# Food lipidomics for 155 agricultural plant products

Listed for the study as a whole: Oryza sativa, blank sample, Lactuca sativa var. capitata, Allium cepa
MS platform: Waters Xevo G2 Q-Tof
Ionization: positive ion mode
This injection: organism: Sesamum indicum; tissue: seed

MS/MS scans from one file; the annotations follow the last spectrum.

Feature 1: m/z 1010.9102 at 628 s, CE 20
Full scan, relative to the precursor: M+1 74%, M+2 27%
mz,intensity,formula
243.218,3,
261.221,12,C18H29O+
317.241,4,
321.313,7,C22H41O+
321.326,2,
356.065,2,
629.537,3,
655.495,4,
655.533,20,C42H71O5+
655.566,100,C43H75O4+
656.568,53,
657.526,4,
657.579,11,C43H77O4+
715.660,45,C47H87O4+
716.660,17,
717.664,2,
993.879,9,C65H117O6+ loss of NH3
993.926,8,
994.873,4,
994.906,4,
995.877,6,
1010.906,35,precursor
Feature 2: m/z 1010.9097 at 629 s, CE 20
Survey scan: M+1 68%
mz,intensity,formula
261.220,7,C18H29O+
262.216,2,
317.245,3,
321.308,5,
321.327,3,
395.355,2,
655.565,100,C43H75O4+
656.550,10,
656.573,32,
657.561,2,
657.589,5,
715.611,3,
715.660,26,C47H87O4+
716.645,6,
716.673,18,C43H90NO6+
717.661,3,
993.873,6,
994.884,7,C64H116NO6+ loss of CH4
995.888,3,
1010.914,36,precursor
Feature 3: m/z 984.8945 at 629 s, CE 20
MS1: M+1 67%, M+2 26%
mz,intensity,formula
161.130,3,
245.232,4,
263.235,5,
264.247,2,
425.393,2,
599.502,58,C39H67O4+
600.504,24,
601.499,3,
601.526,3,
685.594,3,
687.626,100,C45H83O4+
688.631,48,
689.620,9,
689.652,7,
967.863,10,C63H115O6+ loss of NH3
967.911,3,
968.864,13,C62H114NO6+ loss of CH4
969.882,3,
984.897,39,precursor
Feature 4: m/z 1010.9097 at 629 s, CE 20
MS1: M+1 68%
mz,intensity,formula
243.209,2,
261.225,15,
321.310,4,
321.326,2,
566.531,2,
567.731,3,
655.562,100,C43H75O4+
656.571,40,
657.569,7,
657.603,3,
715.663,47,C47H87O4+
716.662,16,
717.671,3,
993.895,3,
994.911,6,
995.891,2,
1010.904,36,precursor
Feature 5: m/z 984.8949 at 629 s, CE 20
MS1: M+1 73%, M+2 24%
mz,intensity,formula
121.096,3,
263.234,7,
337.277,3,
425.402,3,
599.455,5,
599.504,66,C39H67O4+
600.510,23,
601.518,4,C39H69O4+
687.629,100,C45H83O4+
688.631,41,
689.605,4,
689.640,12,C45H85O4+
690.634,4,C44H84NO4+
699.808,2,
949.802,3,
967.870,11,C63H115O6+ loss of NH3
968.827,2,
968.871,6,C62H114NO6+ loss of CH4
969.887,3,
984.899,43,precursor
Feature 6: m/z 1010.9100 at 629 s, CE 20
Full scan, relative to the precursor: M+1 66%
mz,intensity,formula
135.116,6,C10H15+
159.114,4,
243.220,3,
261.219,9,
317.243,2,
317.263,3,
321.308,3,
321.326,3,
581.525,3,
655.429,5,
655.568,100,C43H75O4+
656.571,56,
656.635,2,
657.540,2,
657.565,8,
715.648,40,
716.663,24,
993.901,4,
994.881,8,C64H116NO6+ loss of CH4
995.903,3,
1010.914,33,precursor
Feature 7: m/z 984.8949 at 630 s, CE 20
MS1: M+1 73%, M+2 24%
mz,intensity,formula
111.110,4,
261.222,2,
263.239,6,C18H31O+
319.267,2,
337.281,6,
425.405,3,
599.503,66,C39H67O4+
600.481,7,
600.509,26,
601.507,3,
685.607,4,
686.613,2,
687.628,100,C45H83O4+
688.636,55,
689.639,15,
690.646,5,
967.854,11,
967.891,10,
968.815,4,
968.880,16,
969.861,5,
984.892,37,precursor
Feature 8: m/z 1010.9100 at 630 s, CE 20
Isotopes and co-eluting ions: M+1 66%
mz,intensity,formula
121.098,3,
123.122,2,
145.102,2,
261.214,4,
261.235,4,
317.247,3,
321.315,5,C22H41O+
395.351,5,C25H47O3+
396.357,3,
655.563,100,C43H75O4+
656.576,51,
657.553,4,
657.585,8,C43H77O4+
658.580,3,
715.660,41,C47H87O4+
716.654,19,C46H86NO4+
716.706,4,C51H90N+
922.297,2,
993.876,11,C65H117O6+ loss of NH3
994.853,7,
995.890,3,
1010.907,38,precursor
Feature 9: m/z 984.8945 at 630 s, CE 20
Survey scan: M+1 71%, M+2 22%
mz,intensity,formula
123.119,2,
135.172,3,
164.106,3,
207.171,2,
245.234,3,
261.211,3,
263.232,3,
319.259,3,
425.404,3,
599.502,74,C39H67O4+
599.545,5,
600.472,9,
600.509,27,
601.501,5,
602.122,2,
685.603,3,
687.629,100,C45H83O4+
688.631,49,
689.630,14,
967.855,13,
968.865,13,C62H114NO6+ loss of CH4
984.892,54,precursor
Feature 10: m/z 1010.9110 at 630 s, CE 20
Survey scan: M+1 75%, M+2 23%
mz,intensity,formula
137.130,3,
187.145,6,
261.220,7,C18H29O+
299.229,11,
317.248,6,C21H33O2+
321.306,3,
395.354,3,
581.545,4,
655.557,100,
656.559,49,
657.559,5,
657.587,9,C43H77O4+
657.814,8,
715.662,44,C47H87O4+
716.648,14,
716.692,4,
993.874,4,
994.857,3,
994.925,4,
995.883,4,
999.317,6,
1010.904,43,precursor
Feature 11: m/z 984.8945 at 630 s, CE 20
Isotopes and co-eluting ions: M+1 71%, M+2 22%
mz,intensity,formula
135.113,2,
263.236,5,C18H31O+
337.281,3,
340.290,2,
443.998,3,
599.500,59,C39H67O4+
600.506,31,
601.524,2,
687.527,2,
687.626,100,C45H83O4+
688.631,46,
688.660,10,C45H86NO3+
689.613,6,C44H81O5+
689.636,14,
690.582,3,
967.873,20,C63H115O6+ loss of NH3
967.909,6,
968.875,11,
969.893,2,
984.896,53,precursor
Feature 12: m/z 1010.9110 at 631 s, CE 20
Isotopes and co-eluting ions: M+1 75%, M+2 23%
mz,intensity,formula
127.115,5,
243.213,3,
261.215,4,
261.229,10,
322.329,4,
322.341,3,
655.536,33,
655.567,100,C43H75O4+
656.548,11,
656.574,29,
657.581,13,C43H77O4+
660.643,3,
663.342,7,
671.680,5,
715.648,17,
715.678,16,C44H91O6+
716.647,6,
716.677,5,C43H90NO6+
717.663,3,
993.884,10,C65H117O6+ loss of NH3
994.888,7,C64H116NO6+ loss of CH4
1010.914,31,precursor
Feature 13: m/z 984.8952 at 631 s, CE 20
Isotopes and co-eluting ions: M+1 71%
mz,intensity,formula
123.118,3,
147.124,2,
207.183,5,
245.220,5,
262.224,2,
263.221,2,
263.236,5,C18H31O+
425.392,3,
599.499,65,C39H67O4+
600.505,39,
685.617,2,
686.611,2,
687.628,100,C45H83O4+
688.630,58,
689.634,13,
690.633,5,
949.843,2,
967.867,15,C63H115O6+ loss of NH3
968.869,15,C62H114NO6+ loss of CH4
968.936,2,
Feature 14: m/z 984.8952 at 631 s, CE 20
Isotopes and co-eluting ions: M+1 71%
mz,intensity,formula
159.112,3,
163.145,3,
245.225,3,
261.224,2,
263.234,4,
263.254,3,
425.410,3,
599.504,64,C39H67O4+
600.494,21,C38H66NO4+
600.522,9,C35H70NO6+
601.440,4,
601.503,7,
686.603,2,
687.626,100,C45H83O4+
688.631,53,
689.640,19,C45H85O4+
690.658,2,
967.878,10,
968.881,8,
984.898,38,precursor
Feature 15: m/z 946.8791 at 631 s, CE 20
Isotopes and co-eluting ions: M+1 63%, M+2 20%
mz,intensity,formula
109.108,8,
263.236,9,C18H31O+
575.502,100,C37H67O4+
576.487,30,
576.515,17,C33H70NO6+
603.522,11,
603.547,14,
607.063,16,
631.555,11,
631.594,7,
645.593,13,
648.581,10,
649.596,28,
649.620,37,
650.594,12,
650.631,26,
673.620,94,
674.613,18,C43H80NO4+
674.639,20,C44H84NO3+
675.607,7,
679.099,7,
946.886,49,precursor
Feature 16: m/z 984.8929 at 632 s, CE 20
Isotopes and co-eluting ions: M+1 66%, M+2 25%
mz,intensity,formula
107.089,3,
109.101,3,
111.116,3,
261.222,15,C18H29O+
263.231,3,
319.267,5,
599.481,39,
599.509,47,
600.500,35,C38H66NO4+
601.520,5,C39H69O4+
686.642,12,C45H84NO3+
687.631,100,C45H83O4+
688.406,3,
688.625,33,C44H82NO4+
688.649,12,C41H86NO6+
689.633,12,
759.089,4,
950.893,5,
967.867,11,C63H115O6+ loss of NH3
968.888,4,
969.884,7,
984.890,35,precursor
Feature 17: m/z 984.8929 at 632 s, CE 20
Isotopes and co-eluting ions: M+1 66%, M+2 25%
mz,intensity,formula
193.156,3,
219.195,6,C12H27O3+
245.220,3,
263.230,4,
303.273,9,
425.404,4,
486.411,4,
599.431,10,
599.500,97,C39H67O4+
600.509,33,
601.521,4,
629.569,17,C38H77O6+
686.610,4,C44H80NO4+
687.568,6,
687.631,100,C45H83O4+
688.601,33,
688.637,52,
689.638,12,
967.878,12,
968.885,8,
969.864,7,
984.888,43,precursor
Feature 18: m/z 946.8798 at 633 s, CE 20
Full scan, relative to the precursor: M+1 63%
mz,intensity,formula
246.233,5,
575.511,79,
575.550,11,
576.511,37,
576.631,5,
577.495,5,
589.540,8,C35H73O6+
603.527,41,
604.573,4,
645.574,7,
647.590,7,
647.611,5,
649.612,100,C42H81O4+
650.601,25,
650.633,14,
673.590,43,
673.617,79,C44H81O4+
673.659,40,
674.615,49,
675.618,11,
934.809,5,
946.870,35,precursor
Feature 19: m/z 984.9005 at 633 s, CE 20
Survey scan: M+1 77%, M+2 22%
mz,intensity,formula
111.085,6,
245.239,5,
318.252,4,
338.269,4,C20H36NO3+
419.234,4,
479.887,5,
599.502,85,C39H67O4+
600.487,8,
600.520,17,C35H70NO6+
601.521,5,
685.600,7,
686.617,3,
687.577,10,
687.634,100,C45H83O4+
688.626,58,C44H82NO4+
688.686,4,
689.639,18,C45H85O4+
949.811,6,
967.874,7,C63H115O6+ loss of NH3
967.917,12,
968.872,15,C62H114NO6+ loss of CH4
969.880,3,
Feature 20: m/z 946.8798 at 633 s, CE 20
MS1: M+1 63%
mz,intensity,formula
221.222,9,
239.231,12,
546.138,6,
547.487,6,
575.488,34,
575.516,71,
576.500,45,C36H66NO4+
576.527,12,
603.540,9,
604.536,10,
646.574,7,C41H76NO4+
647.574,24,
647.613,8,
649.606,66,
650.620,33,
650.933,16,
651.591,6,C41H79O5+
673.617,100,C44H81O4+
674.604,26,C43H80NO4+
675.584,6,
675.622,42,
911.721,8,

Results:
1 (1010.9102): [M+NH4]+ of TG 62:5, C65H116O6 (rule-based lipid annotation).
2 (1010.9097): Level 3: TG 62:5 | C65H116O6 | [M+NH4]+.
3 (984.8945): Lipid: TG 60:4 (C63H114O6, [M+NH4]+).
4 (1010.9097): [M+NH4]+ of TG 62:5, C65H116O6 (rule-based lipid annotation).
5 (984.8949): triacylglycerol; TG 60:4; C63H114O6; [M+NH4]+.
6 (1010.9100): Composition C65H120NO6+; not identified further.
7 (984.8949): triacylglycerol; TG 60:4; C63H114O6; [M+NH4]+.
8 (1010.9100): [M+NH4]+ of TG 62:5, C65H116O6 (rule-based lipid annotation).
9 (984.8945): Level 3: TG 60:4 | C63H114O6 | [M+NH4]+.
10 (1010.9110): Composition C65H120NO6+; not identified further.
11 (984.8945): triacylglycerol; TG 60:4; C63H114O6; [M+NH4]+.
12 (1010.9110): Ion C65H120NO6+, likely [M+NH4]+ of C65H116O6; structure open.
13 (984.8952): Lipid: TG 60:4 (C63H114O6, [M+NH4]+).
14 (984.8952): Composition C63H118NO6+; not identified further.
15 (946.8791): Composition C60H116NO6+; not identified further.
16 (984.8929): Composition C63H118NO6+; not identified further.
17 (984.8929): Lipid: TG 60:4 (C63H114O6, [M+NH4]+).
18 (946.8798): Composition C60H116NO6+; not identified further.
19 (984.9005): Composition C63H118NO6+; not identified further. Class: Glycerolipids.
20 (946.8798): Composition C60H116NO6+; not identified further.
